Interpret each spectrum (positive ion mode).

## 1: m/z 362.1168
strong (>30%): 168.1020 [C9H14NO2+] 362.1166 [C17H20N3O4S+ (precursor)]
medium (5-30%): 120.0810 [C8H10N+] 136.0758 [C8H10NO+] 149.0710 [C8H9N2O+] 150.0914 [C9H12NO+] 151.0992 [C9H13NO+•] 166.0862 [C9H12NO2+] 195.0225 [C8H7N2O2S+] 298.1548
What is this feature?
C17H19N3O4S, seen as [M+H]+; assigned to Omeprazole sulfone, COc1ccc2nc(S(=O)(=O)Cc3ncc(C)c(OC)c3C)[nH]c2c1. Class: Benzimidazoles. tR 5.9 min.
Possible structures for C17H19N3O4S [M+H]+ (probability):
- Omeprazole sulfone, COc1ccc2nc(S(=O)(=O)Cc3ncc(C)c(OC)c3C)[nH]c2c1: 0.93
- other: 0.07

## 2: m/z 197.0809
strong (>30%): 151.0754 [C9H11O2+ loss of CH2O2] 154.0625 [C8H10O3+•] 197.0808 [C10H13O4+ (precursor)]
medium (5-30%): 111.0444 [C6H7O2+ loss of C4H6O2] 123.0805 [C8H11O+ loss of C2H2O3] 136.0520 [C8H8O2+•] 137.0596 [C8H9O2+ loss of C2H4O2] 169.0859 [C9H13O3+ loss of CO] 182.0573 [C9H10O4+•]
weak (<5%): 164.0468 [C9H8O3+•]
Best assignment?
Ion C10H13O4+, likely [M+H]+ of C10H12O4; structure open. tR 6.0 min.
Possible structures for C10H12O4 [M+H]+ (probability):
- 2,6-dimethoxy-3,5-dimethylcyclohexa-2,5-diene-1,4-dione, COC1=C(C)C(=O)C(C)=C(OC)C1=O: 0.07
- Aurantiogliocladin, COC1=C(OC)C(=O)C(C)=C(C)C1=O: 0.05
- 4,5-dimethoxy-3,6-dimethylcyclohexa-3,5-diene-1,2-dione, COC1=C(C)C(=O)C(=O)C(C)=C1OC: 0.04
- other: 0.84

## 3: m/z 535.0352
strong (>30%): 302.9882 535.0349 [C20H13FKN8O5S+ (precursor)]
medium (5-30%): 67.9657 183.9514 188.0736 201.9618 293.9571 301.9803 348.9757 [C9H6KN6O5S+]
weak (<5%): 68.0503 [C4H6N+]
Annotation?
C20H13FKN8O5S+ fits the precursor and fragments; [M+K]+ of C20H13FN8O5S. Structure not assigned. tR 6.0 min.

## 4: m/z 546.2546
strong (>30%): 197.0808 [C10H13O4+] 335.1849
medium (5-30%): 151.0755 [C9H11O2+] 154.0625 [C8H10O3+•] 169.0860 [C9H13O3+] 182.0574 353.1959 546.2548 [C25H40NO12+ (precursor)]
weak (<5%): 153.0547 [C8H9O3+] 237.1128
Annotation?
Ion C25H40NO12+, likely [M+NH4]+ of C25H36O12; structure open. tR 6.0 min.

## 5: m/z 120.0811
strong (>30%): 120.0810 [C8H10N+ (precursor)]
medium (5-30%): 74.0607 93.0704 [C7H9+ loss of HCN] 103.0547 [C8H7+ loss of NH3]
weak (<5%): 56.0502 [C3H6N+ loss of C5H4] 72.0815 91.0551 [C7H7+ loss of CH3N] 97.0076 99.9160 102.0555
Identity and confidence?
Composition C8H10N+; not identified further. tR 6.1 min.

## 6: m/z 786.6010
strong (>30%): 86.0970 [C5H12N+] 184.0734 [C5H15NO4P+] 786.5973 [C44H85NO8P+ (precursor)]
medium (5-30%): 60.0816 [C3H10N+] 125.0000 [C2H6O4P+]
weak (<5%): 71.0737 98.9843 104.1073 185.0768
What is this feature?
phosphatidylcholine; PC 36:2; C44H84NO8P; [M+H]+. Only the total of carbons and double bonds is known. tR 6.2 min.

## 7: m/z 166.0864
strong (>30%): 120.0810 [C8H10N+ loss of CH2O2]
medium (5-30%): 84.9603 142.9670 166.0861 [C9H12NO2+ (precursor)]
weak (<5%): 102.9710 103.0545 131.0491
Annotation?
Composition C9H12NO2+; not identified further. Class: Carboxylic acids and derivatives. tR 6.2 min.

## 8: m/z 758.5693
strong (>30%): 86.0970 [C5H12N+] 184.0733 [C5H15NO4P+] 758.5679 [C42H81NO8P+ (precursor)]
medium (5-30%): 60.0816 [C3H10N+] 125.0000 [C2H6O4P+]
weak (<5%): 71.0736 98.9847 104.1075
Identity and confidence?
Fragments are those of a phosphatidylcholine. Mass fits PC 34:2, C42H80NO8P, as [M+H]+. Only the total of carbons and double bonds is known. tR 6.2 min.

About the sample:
Species: Homo sapiens
Study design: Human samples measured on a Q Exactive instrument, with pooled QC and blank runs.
Sample metadata: method: Q Exactive
Dataset: data grenoble-08-06-2020-blabla
Tags: chu
Repository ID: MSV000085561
